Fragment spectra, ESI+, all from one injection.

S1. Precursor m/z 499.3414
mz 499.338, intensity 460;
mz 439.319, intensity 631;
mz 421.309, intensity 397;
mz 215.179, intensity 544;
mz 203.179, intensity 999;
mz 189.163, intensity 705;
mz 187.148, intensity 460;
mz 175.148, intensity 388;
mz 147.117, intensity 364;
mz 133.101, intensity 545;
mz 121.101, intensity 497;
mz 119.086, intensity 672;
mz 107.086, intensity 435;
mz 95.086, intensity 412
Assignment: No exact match. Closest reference: Asiatic Acid, CC1CCC2(C(=O)O)CCC3(C)C(=CCC4C5(C)CC(O)C(O)C(C)(CO)C5CCC43C)C2C1C ([M+H-H2O]+ 471.3469), shifted by +27.9949 (+CO). That gives C31H47O5+. The scaffold is a hypothesis. CE 27.5.
Peaks:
- m/z 95.086 C7H11+
- m/z 107.086 C8H11+
- m/z 119.086 C9H11+
- m/z 121.101 C9H13+
- m/z 133.101 C10H13+
- m/z 147.117 C11H15+
- m/z 175.148 C13H19+
- m/z 187.148 C14H19+
- m/z 189.163 C14H21+
- m/z 203.179 C15H23+
- m/z 215.179 C16H23+
- m/z 499.338 precursor

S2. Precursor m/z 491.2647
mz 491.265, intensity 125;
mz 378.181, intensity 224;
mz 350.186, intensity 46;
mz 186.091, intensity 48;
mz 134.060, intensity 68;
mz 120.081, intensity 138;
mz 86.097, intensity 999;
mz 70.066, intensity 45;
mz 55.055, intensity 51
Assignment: Likely formula C28H34N4O4 ([M+H]+, ion C28H35N4O4+). Likely class: Carboxylic acids and derivatives. CE 27.5.
Structure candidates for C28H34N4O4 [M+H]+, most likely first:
- CNC(C(=O)N1CCC2Oc3ccc(cc3)C=CNC(=O)C(Cc3ccccc3)NC(=O)C21)C(C)C 0.44
- none of these 0.56
Peaks:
- m/z 55.055 C4H7+
- m/z 70.066 C4H8N+
- m/z 86.097 C5H12N+
- m/z 120.081 C8H10N+
- m/z 134.060 C8H8NO+
- m/z 186.091 C12H12NO+
- m/z 350.186 C21H24N3O2+ loss of C7H11NO2
- m/z 378.181 C22H24N3O3+ loss of C6H11NO
- m/z 491.265 precursor

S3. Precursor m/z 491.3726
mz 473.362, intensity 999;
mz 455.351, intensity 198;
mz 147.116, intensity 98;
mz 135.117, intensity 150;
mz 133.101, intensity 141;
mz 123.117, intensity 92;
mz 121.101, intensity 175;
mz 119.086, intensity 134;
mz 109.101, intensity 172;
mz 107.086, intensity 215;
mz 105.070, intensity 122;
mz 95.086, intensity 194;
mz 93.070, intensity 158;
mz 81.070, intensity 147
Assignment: Composition C30H51O5+; not identified further. CE 27.5.
Peaks:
- m/z 81.070 C6H9+
- m/z 93.070 C7H9+
- m/z 95.086 C7H11+
- m/z 105.070 C8H9+
- m/z 107.086 C8H11+
- m/z 109.101 C8H13+
- m/z 119.086 C9H11+
- m/z 121.101 C9H13+
- m/z 123.117 C9H15+
- m/z 133.101 C10H13+
- m/z 135.117 C10H15+
- m/z 147.116 C11H15+
- m/z 473.362 C30H49O4+ loss of H2O

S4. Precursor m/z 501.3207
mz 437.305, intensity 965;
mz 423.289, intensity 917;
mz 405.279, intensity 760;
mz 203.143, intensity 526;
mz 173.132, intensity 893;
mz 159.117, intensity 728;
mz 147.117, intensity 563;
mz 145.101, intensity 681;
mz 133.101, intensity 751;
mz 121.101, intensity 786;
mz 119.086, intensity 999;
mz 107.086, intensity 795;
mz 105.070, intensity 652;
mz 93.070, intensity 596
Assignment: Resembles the [M+H-H2O]+ spectrum of 9-acetyl-17-hydroxy-10,14-dimethyl-20-oxahexacyclo[11.9.0.0<2,10>.0<4,9>.0<14, 19>.0<19,21>]docosane (CC(=O)C12CCCCC1CC1C3CC4OC45CC(O)CCC5(C)C3CCC12C, m/z 369.2788); the precursor differs by +C5H8O4. That gives C30H45O6+. Treat the relationship as a lead only. CE 27.5.
Peaks:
- m/z 93.070 C7H9+
- m/z 105.070 C8H9+
- m/z 107.086 C8H11+
- m/z 119.086 C9H11+
- m/z 121.101 C9H13+
- m/z 133.101 C10H13+
- m/z 145.101 C11H13+
- m/z 147.117 C11H15+
- m/z 159.117 C12H15+
- m/z 173.132 C13H17+
- m/z 203.143 C14H19O+

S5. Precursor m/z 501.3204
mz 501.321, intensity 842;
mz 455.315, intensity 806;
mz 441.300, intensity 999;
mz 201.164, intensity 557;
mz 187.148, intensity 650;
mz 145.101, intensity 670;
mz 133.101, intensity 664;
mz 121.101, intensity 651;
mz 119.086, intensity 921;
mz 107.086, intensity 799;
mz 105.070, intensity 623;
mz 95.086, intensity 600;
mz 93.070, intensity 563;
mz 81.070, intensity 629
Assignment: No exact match. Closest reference: 9-acetyl-17-hydroxy-10,14-dimethyl-20-oxahexacyclo[11.9.0.0<2,10>.0<4,9>.0<14, 19>.0<19,21>]docosane, CC(=O)C12CCCCC1CC1C3CC4OC45CC(O)CCC5(C)C3CCC12C ([M+H-H2O]+ 369.2788), shifted by +132.0423 (+C5H8O4). That gives C30H45O6+. Treat the relationship as a lead only. CE 27.5.
Peaks:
- m/z 81.070 C6H9+
- m/z 93.070 C7H9+
- m/z 95.086 C7H11+
- m/z 105.070 C8H9+
- m/z 107.086 C8H11+
- m/z 119.086 C9H11+
- m/z 121.101 C9H13+
- m/z 133.101 C10H13+
- m/z 145.101 C11H13+
- m/z 187.148 C14H19+
- m/z 201.164 C15H21+
- m/z 441.300 C28H41O4+ loss of C2H4O2
- m/z 501.321 precursor

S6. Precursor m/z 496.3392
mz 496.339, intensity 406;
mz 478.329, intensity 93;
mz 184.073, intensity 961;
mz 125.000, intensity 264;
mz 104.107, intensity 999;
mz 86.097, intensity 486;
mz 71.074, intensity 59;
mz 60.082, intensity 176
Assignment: Fragments are those of a lysophosphatidylcholine. Mass fits LPC 16:0, C24H50NO7P, as [M+H]+. CE 27.5.
Peaks:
- m/z 60.082 C3H10N+
- m/z 86.097 C5H12N+
- m/z 104.107 C5H14NO+
- m/z 125.000 C2H6O4P+
- m/z 184.073 C5H15NO4P+
- m/z 478.329 C24H49NO6P+ loss of H2O
- m/z 496.339 precursor

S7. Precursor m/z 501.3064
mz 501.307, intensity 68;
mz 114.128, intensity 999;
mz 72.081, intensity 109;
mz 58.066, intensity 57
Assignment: Unassigned. CE 27.5.

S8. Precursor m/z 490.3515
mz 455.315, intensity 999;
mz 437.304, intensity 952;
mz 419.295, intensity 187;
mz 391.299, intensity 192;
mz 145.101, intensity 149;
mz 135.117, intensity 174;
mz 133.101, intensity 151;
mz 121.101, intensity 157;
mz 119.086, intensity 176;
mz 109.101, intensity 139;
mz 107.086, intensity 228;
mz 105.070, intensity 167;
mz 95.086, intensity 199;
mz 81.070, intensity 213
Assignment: Likely formula C29H44O5 ([M+NH4]+, ion C29H48NO5+). CE 27.5.
Structure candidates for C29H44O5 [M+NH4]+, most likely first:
- CC(C)=CCCC1=C2C(CC3(C)C2CC(O)C2C4(C)CCC(O)C(C)C4CC(O)C23C)OC1=O 0.06
- CC1CC2C(C(=O)O)CC34CC35CCC3C(C)(C)C(O)C(O)CC3(C)C5CC=C4C2CC1(C)O 0.04
- CC(=CCCC(C)C1CCC2(C)C3CCC45OCC3(C(=O)CC12C)C4CCC(O)C5C)C(=O)O 0.04
- C=C1C(O)CCC2(C)C1C(O)CC1(C)C2CC=C2C3C(C(=O)O)(CCC(C)C3(C)O)CCC21C 0.03
- none of these 0.83
Peaks:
- m/z 81.070 C6H9+
- m/z 95.086 C7H11+
- m/z 105.070 C8H9+
- m/z 107.086 C8H11+
- m/z 109.101 C8H13+
- m/z 119.086 C9H11+
- m/z 121.101 C9H13+
- m/z 133.101 C10H13+
- m/z 135.117 C10H15+
- m/z 145.101 C11H13+
- m/z 391.299 C28H39O+ loss of CH9NO4
- m/z 419.295 C29H39O2+ loss of H9NO3
- m/z 437.304 C29H41O3+ loss of 2 H2O + NH3
- m/z 455.315 C29H43O4+ loss of H2O + NH3

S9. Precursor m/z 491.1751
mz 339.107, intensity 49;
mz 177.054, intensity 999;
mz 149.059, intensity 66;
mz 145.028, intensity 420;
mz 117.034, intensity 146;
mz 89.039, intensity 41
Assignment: Likely formula C21H30O13 ([M+H]+, ion C21H31O13+). Likely class: Fatty Acyls. CE 27.5.
Structure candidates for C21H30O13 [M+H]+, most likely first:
- COc1cc(C=CC(=O)OCC2OC(OCC(O)C(O)C(O)CO)C(O)C(O)C2O)ccc1O (in silico) 0.20
- none of these 0.80
Peaks:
- m/z 89.039 C7H5+
- m/z 117.034 C8H5O+
- m/z 145.028 C9H5O2+
- m/z 149.059 C9H9O2+
- m/z 177.054 C10H9O3+
- m/z 339.107 C16H19O8+ loss of C5H12O5

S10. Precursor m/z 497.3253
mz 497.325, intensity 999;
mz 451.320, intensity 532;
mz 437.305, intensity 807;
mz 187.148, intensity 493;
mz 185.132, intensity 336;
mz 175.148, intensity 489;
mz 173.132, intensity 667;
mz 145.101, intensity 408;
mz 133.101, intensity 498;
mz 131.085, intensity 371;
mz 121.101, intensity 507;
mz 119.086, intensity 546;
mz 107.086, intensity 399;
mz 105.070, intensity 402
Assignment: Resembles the [M+H-H2O]+ spectrum of enoxolone (CC1(C(=O)O)CCC2(C)CCC3(C)C(=CC(=O)C4C5(C)CCC(O)C(C)(C)C5CCC43C)C2C1, m/z 453.3363); the precursor differs by +CO2. That gives C31H45O5+. The scaffold is a hypothesis. CE 27.5.
Peaks:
- m/z 105.070 C8H9+
- m/z 107.086 C8H11+
- m/z 119.086 C9H11+
- m/z 121.101 C9H13+
- m/z 131.085 C10H11+
- m/z 133.101 C10H13+
- m/z 145.101 C11H13+
- m/z 173.132 C13H17+
- m/z 175.148 C13H19+
- m/z 185.132 C14H17+
- m/z 187.148 C14H19+
- m/z 497.325 precursor

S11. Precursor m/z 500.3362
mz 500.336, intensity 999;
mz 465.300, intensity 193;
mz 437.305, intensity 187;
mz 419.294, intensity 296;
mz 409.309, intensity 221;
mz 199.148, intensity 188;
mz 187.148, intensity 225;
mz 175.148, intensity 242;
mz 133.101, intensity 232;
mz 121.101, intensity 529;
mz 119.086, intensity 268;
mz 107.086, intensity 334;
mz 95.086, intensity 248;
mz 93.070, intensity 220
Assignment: Composition C30H46NO5+; not identified further. CE 27.5.
Peaks:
- m/z 93.070 C7H9+
- m/z 95.086 C7H11+
- m/z 107.086 C8H11+
- m/z 119.086 C9H11+
- m/z 121.101 C9H13+
- m/z 133.101 C10H13+
- m/z 175.148 C13H19+
- m/z 187.148 C14H19+
- m/z 199.148 C15H19+
- m/z 409.309 C28H41O2+ loss of C2H5NO3
- m/z 419.294 C29H39O2+ loss of CH7NO3
- m/z 437.305 C29H41O3+ loss of CH5NO2
- m/z 465.300 C30H41O4+ loss of H2O + NH3
- m/z 500.336 precursor

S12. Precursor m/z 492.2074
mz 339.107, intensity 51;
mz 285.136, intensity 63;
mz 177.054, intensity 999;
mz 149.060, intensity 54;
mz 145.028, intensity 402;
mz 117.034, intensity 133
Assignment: Likely formula C21H30O12 ([M+NH4]+, ion C21H34NO12+). Likely class: Fatty Acyls. CE 27.5.
Peaks:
- m/z 117.034 C8H5O+
- m/z 145.028 C9H5O2+
- m/z 149.060 C9H9O2+
- m/z 177.054 C10H9O3+

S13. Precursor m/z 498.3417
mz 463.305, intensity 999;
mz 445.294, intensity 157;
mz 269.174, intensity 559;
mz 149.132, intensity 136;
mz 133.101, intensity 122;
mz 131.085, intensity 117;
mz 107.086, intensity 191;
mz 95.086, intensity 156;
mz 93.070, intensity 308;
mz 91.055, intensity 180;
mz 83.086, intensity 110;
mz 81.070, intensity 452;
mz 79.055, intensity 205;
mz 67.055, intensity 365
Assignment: Likely formula C27H44O7 ([M+NH4]+, ion C27H48NO7+). CE 27.5.
Peaks:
- m/z 67.055 C5H7+
- m/z 79.055 C6H7+
- m/z 81.070 C6H9+
- m/z 83.086 C6H11+
- m/z 91.055 C7H7+
- m/z 93.070 C7H9+
- m/z 95.086 C7H11+
- m/z 107.086 C8H11+
- m/z 131.085 C10H11+
- m/z 133.101 C10H13+
- m/z 149.132 C11H17+
- m/z 269.174 C15H25O4+
- m/z 445.294 C27H41O5+ loss of 2 H2O + NH3
- m/z 463.305 C27H43O6+ loss of H2O + NH3

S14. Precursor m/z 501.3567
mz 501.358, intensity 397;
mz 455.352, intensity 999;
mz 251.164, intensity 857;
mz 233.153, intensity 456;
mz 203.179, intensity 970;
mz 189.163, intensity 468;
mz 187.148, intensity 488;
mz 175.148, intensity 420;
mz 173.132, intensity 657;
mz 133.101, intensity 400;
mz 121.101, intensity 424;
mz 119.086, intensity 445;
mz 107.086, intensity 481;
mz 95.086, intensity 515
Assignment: Level 3: related to the [M+H]+ ion of Platanic acid, CC(=O)C1CCC2(C(=O)O)CCC3(C)C(CCC4C5(C)CCC(O)C(C)(C)C5CCC43C)C12, with +C2H2O (+42.0106 Da). So [M+H]+ of C31H48O5. Likely change: an acetyl group added. Treat the relationship as a lead only. CE 27.5.
Peaks:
- m/z 95.086 C7H11+
- m/z 107.086 C8H11+
- m/z 119.086 C9H11+
- m/z 121.101 C9H13+
- m/z 133.101 C10H13+
- m/z 173.132 C13H17+
- m/z 175.148 C13H19+
- m/z 187.148 C14H19+
- m/z 189.163 C14H21+
- m/z 203.179 C15H23+
- m/z 233.153 C15H21O2+
- m/z 455.352 C30H47O3+ loss of CH2O2
- m/z 501.358 precursor

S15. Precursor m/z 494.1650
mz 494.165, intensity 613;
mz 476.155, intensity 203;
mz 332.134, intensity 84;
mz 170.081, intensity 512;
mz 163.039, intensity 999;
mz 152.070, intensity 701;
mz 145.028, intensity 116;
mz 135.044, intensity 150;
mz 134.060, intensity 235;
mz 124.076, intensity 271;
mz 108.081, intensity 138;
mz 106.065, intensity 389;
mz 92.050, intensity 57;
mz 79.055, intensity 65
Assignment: Composition C23H28NO11+; not identified further. CE 27.5.
Peaks:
- m/z 79.055 C6H7+
- m/z 92.050 C6H6N+
- m/z 106.065 C7H8N+
- m/z 108.081 C7H10N+
- m/z 124.076 C7H10NO+
- m/z 134.060 C8H8NO+
- m/z 135.044 C8H7O2+
- m/z 145.028 C9H5O2+
- m/z 152.070 C8H10NO2+
- m/z 163.039 C9H7O3+
- m/z 170.081 C8H12NO3+
- m/z 332.134 C14H22NO8+ loss of C9H6O3
- m/z 476.155 C23H26NO10+ loss of H2O
- m/z 494.165 precursor

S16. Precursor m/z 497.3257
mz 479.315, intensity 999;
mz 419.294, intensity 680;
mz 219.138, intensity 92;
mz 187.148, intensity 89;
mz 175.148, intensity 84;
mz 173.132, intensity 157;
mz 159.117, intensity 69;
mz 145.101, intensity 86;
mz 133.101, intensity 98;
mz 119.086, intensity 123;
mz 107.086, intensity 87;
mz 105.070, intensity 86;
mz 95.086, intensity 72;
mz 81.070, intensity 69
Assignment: Composition C31H45O5+; not identified further. CE 27.5.
Peaks:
- m/z 81.070 C6H9+
- m/z 95.086 C7H11+
- m/z 105.070 C8H9+
- m/z 107.086 C8H11+
- m/z 119.086 C9H11+
- m/z 133.101 C10H13+
- m/z 145.101 C11H13+
- m/z 159.117 C12H15+
- m/z 173.132 C13H17+
- m/z 175.148 C13H19+
- m/z 187.148 C14H19+
- m/z 219.138 C14H19O2+
- m/z 419.294 C29H39O2+ loss of C2H6O3
- m/z 479.315 C31H43O4+ loss of H2O

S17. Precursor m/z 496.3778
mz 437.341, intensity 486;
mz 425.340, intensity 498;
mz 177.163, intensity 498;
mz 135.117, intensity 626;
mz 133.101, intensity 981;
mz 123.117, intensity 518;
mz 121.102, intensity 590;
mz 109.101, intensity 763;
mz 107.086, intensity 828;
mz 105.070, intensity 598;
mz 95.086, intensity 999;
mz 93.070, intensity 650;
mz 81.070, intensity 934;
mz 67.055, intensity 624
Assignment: Composition C32H50NO3+; not identified further. CE 27.5.
Peaks:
- m/z 67.055 C5H7+
- m/z 81.070 C6H9+
- m/z 93.070 C7H9+
- m/z 95.086 C7H11+
- m/z 105.070 C8H9+
- m/z 107.086 C8H11+
- m/z 109.101 C8H13+
- m/z 121.102 C9H13+
- m/z 123.117 C9H15+
- m/z 133.101 C10H13+
- m/z 135.117 C10H15+
- m/z 177.163 C13H21+
- m/z 437.341 C30H45O2+ loss of C2H5NO

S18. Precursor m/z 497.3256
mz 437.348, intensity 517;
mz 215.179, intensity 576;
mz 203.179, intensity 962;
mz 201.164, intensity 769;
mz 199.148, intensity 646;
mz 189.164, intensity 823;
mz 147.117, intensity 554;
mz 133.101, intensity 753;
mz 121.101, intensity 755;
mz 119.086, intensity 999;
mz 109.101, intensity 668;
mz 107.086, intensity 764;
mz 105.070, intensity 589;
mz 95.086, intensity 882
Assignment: Composition C31H45O5+; not identified further. CE 27.5.
Peaks:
- m/z 95.086 C7H11+
- m/z 105.070 C8H9+
- m/z 107.086 C8H11+
- m/z 109.101 C8H13+
- m/z 119.086 C9H11+
- m/z 121.101 C9H13+
- m/z 133.101 C10H13+
- m/z 147.117 C11H15+
- m/z 189.164 C14H21+
- m/z 199.148 C15H19+
- m/z 201.164 C15H21+
- m/z 203.179 C15H23+
- m/z 215.179 C16H23+

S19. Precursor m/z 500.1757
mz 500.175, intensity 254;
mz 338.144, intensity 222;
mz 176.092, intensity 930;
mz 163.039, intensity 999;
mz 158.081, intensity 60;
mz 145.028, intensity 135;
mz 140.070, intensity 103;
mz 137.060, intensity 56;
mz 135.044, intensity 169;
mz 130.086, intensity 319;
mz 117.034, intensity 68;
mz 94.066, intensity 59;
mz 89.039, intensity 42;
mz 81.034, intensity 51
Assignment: Composition C22H30NO12+; not identified further. CE 27.5.
Peaks:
- m/z 81.034 C5H5O+
- m/z 89.039 C7H5+
- m/z 94.066 C6H8N+
- m/z 117.034 C8H5O+
- m/z 130.086 C6H12NO2+
- m/z 135.044 C8H7O2+
- m/z 137.060 C8H9O2+
- m/z 140.070 C7H10NO2+
- m/z 145.028 C9H5O2+
- m/z 158.081 C7H12NO3+
- m/z 163.039 C9H7O3+
- m/z 176.092 C7H14NO4+
- m/z 338.144 C13H24NO9+ loss of C9H6O3
- m/z 500.175 precursor

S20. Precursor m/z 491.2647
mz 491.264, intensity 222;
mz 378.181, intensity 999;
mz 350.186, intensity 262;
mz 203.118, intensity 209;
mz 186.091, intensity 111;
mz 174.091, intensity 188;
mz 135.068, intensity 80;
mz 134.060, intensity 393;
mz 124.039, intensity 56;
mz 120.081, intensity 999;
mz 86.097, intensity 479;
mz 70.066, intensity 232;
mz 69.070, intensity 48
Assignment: Likely formula C28H34N4O4 ([M+H]+, ion C28H35N4O4+). Likely class: Carboxylic acids and derivatives. CE 27.5.
Structure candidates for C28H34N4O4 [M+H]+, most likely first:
- CNC(C(=O)N1CCC2Oc3ccc(cc3)C=CNC(=O)C(Cc3ccccc3)NC(=O)C21)C(C)C 0.44
- none of these 0.56
Peaks:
- m/z 69.070 C5H9+
- m/z 70.066 C4H8N+
- m/z 86.097 C5H12N+
- m/z 120.081 C8H10N+
- m/z 124.039 C6H6NO2+
- m/z 134.060 C8H8NO+
- m/z 174.091 C11H12NO+
- m/z 186.091 C12H12NO+
- m/z 203.118 C12H15N2O+
- m/z 350.186 C21H24N3O2+ loss of C7H11NO2
- m/z 378.181 C22H24N3O3+ loss of C6H11NO
- m/z 491.264 precursor

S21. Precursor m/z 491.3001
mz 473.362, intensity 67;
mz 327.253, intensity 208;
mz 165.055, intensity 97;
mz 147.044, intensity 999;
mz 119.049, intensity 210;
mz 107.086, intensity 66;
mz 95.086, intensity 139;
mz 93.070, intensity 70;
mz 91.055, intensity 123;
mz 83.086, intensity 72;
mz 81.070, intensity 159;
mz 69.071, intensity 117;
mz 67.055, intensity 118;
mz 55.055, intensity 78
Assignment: Composition C28H43O7+; not identified further. CE 27.5.
Peaks:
- m/z 55.055 C4H7+
- m/z 67.055 C5H7+
- m/z 69.071 C5H9+
- m/z 81.070 C6H9+
- m/z 83.086 C6H11+
- m/z 91.055 C7H7+
- m/z 93.070 C7H9+
- m/z 95.086 C7H11+
- m/z 107.086 C8H11+
- m/z 119.049 C8H7O+
- m/z 147.044 C9H7O2+
- m/z 165.055 C9H9O3+
- m/z 327.253 C19H35O4+ loss of C9H8O3

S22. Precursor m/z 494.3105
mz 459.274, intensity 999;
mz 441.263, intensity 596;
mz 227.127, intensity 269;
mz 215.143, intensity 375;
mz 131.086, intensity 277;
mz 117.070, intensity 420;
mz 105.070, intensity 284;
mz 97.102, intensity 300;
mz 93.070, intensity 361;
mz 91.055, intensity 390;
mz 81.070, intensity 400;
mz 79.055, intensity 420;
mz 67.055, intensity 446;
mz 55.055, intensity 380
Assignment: Likely formula C27H40O7 ([M+NH4]+, ion C27H44NO7+). CE 27.5.
Peaks:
- m/z 55.055 C4H7+
- m/z 67.055 C5H7+
- m/z 79.055 C6H7+
- m/z 81.070 C6H9+
- m/z 91.055 C7H7+
- m/z 93.070 C7H9+
- m/z 97.102 C7H13+
- m/z 105.070 C8H9+
- m/z 117.070 C9H9+
- m/z 131.086 C10H11+
- m/z 215.143 C15H19O+
- m/z 441.263 C27H37O5+ loss of 2 H2O + NH3
- m/z 459.274 C27H39O6+ loss of H2O + NH3

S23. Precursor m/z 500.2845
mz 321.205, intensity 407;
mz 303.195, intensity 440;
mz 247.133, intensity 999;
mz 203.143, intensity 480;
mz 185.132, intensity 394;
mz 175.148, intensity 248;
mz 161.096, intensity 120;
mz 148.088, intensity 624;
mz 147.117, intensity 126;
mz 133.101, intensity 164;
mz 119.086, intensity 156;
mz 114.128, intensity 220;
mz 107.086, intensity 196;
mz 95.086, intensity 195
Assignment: Composition C25H42NO9+; not identified further. CE 27.5.
Peaks:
- m/z 95.086 C7H11+
- m/z 107.086 C8H11+
- m/z 119.086 C9H11+
- m/z 133.101 C10H13+
- m/z 147.117 C11H15+
- m/z 148.088 C10H12O+•
- m/z 161.096 C11H13O+
- m/z 175.148 C13H19+
- m/z 185.132 C14H17+
- m/z 203.143 C14H19O+
- m/z 247.133 C15H19O3+
- m/z 303.195 C19H27O3+ loss of C6H15NO6

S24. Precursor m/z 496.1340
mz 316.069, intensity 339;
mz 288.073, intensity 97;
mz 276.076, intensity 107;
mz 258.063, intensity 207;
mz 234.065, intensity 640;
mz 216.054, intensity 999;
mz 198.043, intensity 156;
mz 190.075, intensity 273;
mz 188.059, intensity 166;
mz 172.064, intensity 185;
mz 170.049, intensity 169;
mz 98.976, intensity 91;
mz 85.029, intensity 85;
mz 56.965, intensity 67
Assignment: Not annotated. CE 27.5.

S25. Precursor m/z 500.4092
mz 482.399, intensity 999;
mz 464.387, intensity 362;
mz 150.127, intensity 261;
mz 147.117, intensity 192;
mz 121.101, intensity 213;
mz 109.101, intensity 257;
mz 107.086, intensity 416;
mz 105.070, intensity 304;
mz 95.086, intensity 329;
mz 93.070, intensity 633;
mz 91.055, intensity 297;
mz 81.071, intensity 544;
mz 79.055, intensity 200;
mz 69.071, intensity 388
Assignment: Composition C32H54NO3+; not identified further. CE 27.5.
Peaks:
- m/z 69.071 C5H9+
- m/z 79.055 C6H7+
- m/z 81.071 C6H9+
- m/z 91.055 C7H7+
- m/z 93.070 C7H9+
- m/z 95.086 C7H11+
- m/z 105.070 C8H9+
- m/z 107.086 C8H11+
- m/z 109.101 C8H13+
- m/z 121.101 C9H13+
- m/z 147.117 C11H15+
- m/z 150.127 C10H16N+
- m/z 482.399 C32H52NO2+ loss of H2O

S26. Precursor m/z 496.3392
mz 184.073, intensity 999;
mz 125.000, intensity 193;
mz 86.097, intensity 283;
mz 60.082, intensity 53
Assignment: Lipid: LPC 16:0 (C24H50NO7P, [M+H]+). Branching and the place of the chain on the backbone are not determined. CE 27.5.
Peaks:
- m/z 60.082 C3H10N+
- m/z 86.097 C5H12N+
- m/z 125.000 C2H6O4P+
- m/z 184.073 C5H15NO4P+

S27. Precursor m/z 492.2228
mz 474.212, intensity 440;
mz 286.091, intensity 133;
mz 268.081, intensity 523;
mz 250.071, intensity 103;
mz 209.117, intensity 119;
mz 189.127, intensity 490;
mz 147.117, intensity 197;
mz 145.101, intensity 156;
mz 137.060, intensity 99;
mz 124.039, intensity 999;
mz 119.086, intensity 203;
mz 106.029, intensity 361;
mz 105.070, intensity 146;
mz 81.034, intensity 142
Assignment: Composition C25H34NO9+; not identified further. CE 27.5.
Peaks:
- m/z 81.034 C5H5O+
- m/z 105.070 C8H9+
- m/z 106.029 C6H4NO+
- m/z 119.086 C9H11+
- m/z 124.039 C6H6NO2+
- m/z 137.060 C8H9O2+
- m/z 145.101 C11H13+
- m/z 147.117 C11H15+
- m/z 189.127 C13H17O+
- m/z 209.117 C12H17O3+
- m/z 250.071 C12H12NO5+
- m/z 268.081 C12H14NO6+
- m/z 474.212 C25H32NO8+ loss of H2O

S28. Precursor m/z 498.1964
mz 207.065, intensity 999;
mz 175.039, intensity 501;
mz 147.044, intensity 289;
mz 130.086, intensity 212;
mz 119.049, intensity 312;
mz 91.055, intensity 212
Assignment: Composition C23H32NO11+; not identified further. Likely class: Cinnamic acids and derivatives. CE 27.5.
Peaks:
- m/z 91.055 C7H7+
- m/z 119.049 C8H7O+
- m/z 130.086 C6H12NO2+
- m/z 147.044 C9H7O2+
- m/z 175.039 C10H7O3+
- m/z 207.065 C11H11O4+

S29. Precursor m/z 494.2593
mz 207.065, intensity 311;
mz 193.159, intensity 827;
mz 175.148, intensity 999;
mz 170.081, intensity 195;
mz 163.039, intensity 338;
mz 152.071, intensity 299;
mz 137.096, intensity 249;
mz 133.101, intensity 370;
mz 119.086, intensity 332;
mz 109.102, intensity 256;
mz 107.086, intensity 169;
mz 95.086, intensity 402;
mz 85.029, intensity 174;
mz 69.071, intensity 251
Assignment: Composition C22H40NO11+; not identified further. CE 27.5.
Peaks:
- m/z 69.071 C5H9+
- m/z 85.029 C4H5O2+
- m/z 95.086 C7H11+
- m/z 107.086 C8H11+
- m/z 109.102 C8H13+
- m/z 119.086 C9H11+
- m/z 133.101 C10H13+
- m/z 137.096 C9H13O+
- m/z 152.071 C8H10NO2+
- m/z 163.039 C9H7O3+
- m/z 170.081 C8H12NO3+
- m/z 175.148 C13H19+
- m/z 193.159 C13H21O+
- m/z 207.065 C11H11O4+

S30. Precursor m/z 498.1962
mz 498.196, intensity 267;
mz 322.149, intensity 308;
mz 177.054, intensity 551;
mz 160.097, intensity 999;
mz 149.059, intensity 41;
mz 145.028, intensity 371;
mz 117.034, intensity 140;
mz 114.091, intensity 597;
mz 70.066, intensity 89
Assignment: Likely formula C23H31NO11 ([M+H]+, ion C23H32NO11+). CE 27.5.
Peaks:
- m/z 70.066 C4H8N+
- m/z 114.091 C6H12NO+
- m/z 117.034 C8H5O+
- m/z 145.028 C9H5O2+
- m/z 149.059 C9H9O2+
- m/z 160.097 C7H14NO3+
- m/z 177.054 C10H9O3+
- m/z 322.149 C13H24NO8+ loss of C10H8O3
- m/z 498.196 precursor

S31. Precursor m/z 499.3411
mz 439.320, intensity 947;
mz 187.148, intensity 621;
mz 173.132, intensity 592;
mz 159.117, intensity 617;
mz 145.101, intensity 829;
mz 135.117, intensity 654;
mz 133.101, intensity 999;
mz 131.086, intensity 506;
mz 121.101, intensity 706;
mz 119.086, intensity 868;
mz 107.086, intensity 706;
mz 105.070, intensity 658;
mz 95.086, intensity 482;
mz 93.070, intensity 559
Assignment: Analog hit: Asiatic Acid | CC1CCC2(C(=O)O)CCC3(C)C(=CCC4C5(C)CC(O)C(O)C(C)(CO)C5CCC43C)C2C1C | [M+H-H2O]+ | delta +27.9949 | +CO. Ion formula C31H47O5+. The link is tentative. CE 27.5.
Peaks:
- m/z 93.070 C7H9+
- m/z 95.086 C7H11+
- m/z 105.070 C8H9+
- m/z 107.086 C8H11+
- m/z 119.086 C9H11+
- m/z 121.101 C9H13+
- m/z 131.086 C10H11+
- m/z 133.101 C10H13+
- m/z 135.117 C10H15+
- m/z 145.101 C11H13+
- m/z 159.117 C12H15+
- m/z 173.132 C13H17+
- m/z 187.148 C14H19+

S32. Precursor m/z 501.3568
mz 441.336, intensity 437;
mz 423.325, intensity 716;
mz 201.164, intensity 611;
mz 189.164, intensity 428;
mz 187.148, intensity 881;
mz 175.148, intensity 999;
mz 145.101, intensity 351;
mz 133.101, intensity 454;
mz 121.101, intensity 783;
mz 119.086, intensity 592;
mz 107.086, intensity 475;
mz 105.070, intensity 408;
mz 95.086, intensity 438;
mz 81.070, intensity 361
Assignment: Composition C31H49O5+; not identified further. CE 27.5.
Peaks:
- m/z 81.070 C6H9+
- m/z 95.086 C7H11+
- m/z 105.070 C8H9+
- m/z 107.086 C8H11+
- m/z 119.086 C9H11+
- m/z 121.101 C9H13+
- m/z 133.101 C10H13+
- m/z 145.101 C11H13+
- m/z 175.148 C13H19+
- m/z 187.148 C14H19+
- m/z 189.164 C14H21+
- m/z 201.164 C15H21+
- m/z 423.325 C29H43O2+ loss of C2H6O3
- m/z 441.336 C29H45O3+ loss of C2H4O2

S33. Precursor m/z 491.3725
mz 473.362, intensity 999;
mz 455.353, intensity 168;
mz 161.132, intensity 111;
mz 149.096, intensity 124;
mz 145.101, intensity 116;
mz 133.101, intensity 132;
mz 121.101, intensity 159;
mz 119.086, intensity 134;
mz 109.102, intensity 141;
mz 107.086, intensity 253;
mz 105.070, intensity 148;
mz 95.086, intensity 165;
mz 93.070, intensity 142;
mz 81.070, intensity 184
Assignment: Composition C30H51O5+; not identified further. CE 27.5.
Peaks:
- m/z 81.070 C6H9+
- m/z 93.070 C7H9+
- m/z 95.086 C7H11+
- m/z 105.070 C8H9+
- m/z 107.086 C8H11+
- m/z 109.102 C8H13+
- m/z 119.086 C9H11+
- m/z 121.101 C9H13+
- m/z 133.101 C10H13+
- m/z 145.101 C11H13+
- m/z 149.096 C10H13O+
- m/z 161.132 C12H17+
- m/z 455.353 C30H47O3+ loss of 2 H2O
- m/z 473.362 C30H49O4+ loss of H2O

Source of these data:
Study organism: Ziziphus jujuba
Acquired on: Q Exactive
Project: Reference metabolome of Ziziphus jujuba, several tissues, redundant spectra removed
